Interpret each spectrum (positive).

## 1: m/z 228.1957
81.069: 0.19 C6H9+
83.085: 0.27 C6H11+
95.085: 0.65 C7H11+
97.101: 0.24 C7H13+
109.101: 0.54 C8H13+
119.085: 0.15 C9H11+
133.101: 0.18 C10H13+
147.116: 0.12 C11H15+
151.148: 0.16 C11H19+
175.148: 1.00 C13H19+
193.158: 0.49 C13H21O+
210.185: 0.61 C13H24NO+
211.169: 0.21 C13H23O2+
228.196: 0.45 precursor
Result: Composition C13H26NO2+; not identified further. Likely class: Fatty Acyls. Eluted at 648 s.

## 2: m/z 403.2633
105.069: 0.06 C8H9+
177.127: 0.07 C12H17O+
221.095: 1.00 C16H13O+
261.126: 0.05 C19H17O+
273.127: 0.06 C20H17O+
273.163: 0.05 C21H21+
301.158: 0.13 C22H21O+
315.173: 0.05 C23H23O+
346.191: 0.21 C24H26O2+•
353.225: 0.07 C27H29+
355.204: 0.09 C26H27O+
356.212: 0.05
371.235: 0.46 C27H31O+
403.261: 0.58 precursor
Result: Best ion formula, uncertain: C28H35O2+. Eluted at 654 s.

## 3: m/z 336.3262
81.069: 0.17 C6H9+
83.085: 0.14 C6H11+
95.085: 0.25 C7H11+
97.101: 0.20 C7H13+
109.101: 0.26 C8H13+
111.116: 0.10 C8H15+
123.116: 0.14 C9H15+
133.101: 0.12 C10H13+
135.116: 0.14 C10H15+
137.132: 0.11 C10H17+
149.132: 0.10 C11H17+
301.288: 0.63 C22H37+
319.299: 1.00 C22H39O+
336.325: 0.66 precursor
Result: Composition C22H42NO+; not identified further. Eluted at 670 s.

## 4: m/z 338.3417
83.085: 0.29 C6H11+
95.085: 0.20 C7H11+
97.101: 0.38 C7H13+
109.101: 0.18 C8H13+
111.116: 0.25 C8H15+
114.091: 0.22 C6H12NO+
121.101: 0.15 C9H13+
128.107: 0.18 C7H14NO+
135.116: 0.24 C10H15+
149.132: 0.22 C11H17+
163.148: 0.15 C12H19+
303.304: 0.45 C22H39+
321.314: 0.42 C22H41O+
338.341: 1.00 precursor
Result: [M+H]+ of FA 22:1 amide, C22H43NO; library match, given at the level the spectrum supports. The chain is known only by its carbons and double bonds. Belongs to fatty acid amide. Eluted at 691 s.

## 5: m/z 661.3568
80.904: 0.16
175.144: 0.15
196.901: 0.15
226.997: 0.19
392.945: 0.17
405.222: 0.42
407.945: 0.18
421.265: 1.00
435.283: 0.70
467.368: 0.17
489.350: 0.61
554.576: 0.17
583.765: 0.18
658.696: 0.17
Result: Unknown. Eluted at 723 s.

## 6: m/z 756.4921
55.048: 0.01
85.101: 0.02
95.085: 0.03
97.101: 0.02
109.101: 0.04
111.116: 0.02
123.116: 0.02
191.000: 0.03
211.205: 0.13 C14H27O+
229.215: 0.05 C14H29O2+
285.241: 1.00 C17H33O3+
285.266: 0.01
495.439: 0.28 C31H59O4+
511.251: 0.03
Result: sulfoquinovosyldiacylglycerol; SQDG 14:0_14:0; C37H70O12S; [M+NH4]+. Eluted at 725 s.

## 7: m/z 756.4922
71.085: 0.02
81.069: 0.02
85.101: 0.02
95.085: 0.04 C7H11+
97.100: 0.02
109.100: 0.03
123.116: 0.03
137.132: 0.03
191.000: 0.03
211.205: 0.15 C14H27O+
229.217: 0.04
285.242: 1.00 C17H33O3+
285.267: 0.02
495.439: 0.22 C31H59O4+
Result: Head-group and chain ions give sulfoquinovosyldiacylglycerol: SQDG 14:0_14:0, C37H70O12S, [M+NH4]+. Eluted at 732 s.

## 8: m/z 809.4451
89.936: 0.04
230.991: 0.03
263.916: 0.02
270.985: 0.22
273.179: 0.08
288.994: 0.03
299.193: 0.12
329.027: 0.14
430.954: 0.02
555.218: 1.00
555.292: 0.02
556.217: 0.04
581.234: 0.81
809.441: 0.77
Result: Unassigned. Eluted at 759 s.

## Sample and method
Source given for the study: environmental samples
Acquired on: LTQ Orbitrap Elite
Material: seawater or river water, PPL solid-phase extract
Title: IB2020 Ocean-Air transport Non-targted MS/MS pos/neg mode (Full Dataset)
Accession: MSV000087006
